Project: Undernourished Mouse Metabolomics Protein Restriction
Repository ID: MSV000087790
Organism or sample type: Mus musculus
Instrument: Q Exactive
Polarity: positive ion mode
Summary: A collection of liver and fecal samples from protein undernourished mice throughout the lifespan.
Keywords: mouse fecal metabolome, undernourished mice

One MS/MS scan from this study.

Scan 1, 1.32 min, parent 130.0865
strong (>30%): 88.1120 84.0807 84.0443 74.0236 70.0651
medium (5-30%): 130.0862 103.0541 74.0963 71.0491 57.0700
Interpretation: Composition C6H12NO2+; not identified further.
Peaks:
m/z 130.0862 C6H12NO2+ precursor
m/z 84.0807 C5H10N+ (loss of CH2O2)
m/z 84.0443 C4H6NO+ (loss of C2H6O)
m/z 74.0963 C4H12N+ (loss of C2O2)
m/z 74.0236 C2H4NO2+ (loss of C4H8)
m/z 71.0491 C4H7O+ (loss of C2H5NO)
m/z 70.0651 C4H8N+ (loss of C2H4O2)
m/z 57.0700 C4H9+ (loss of C2H3NO2)
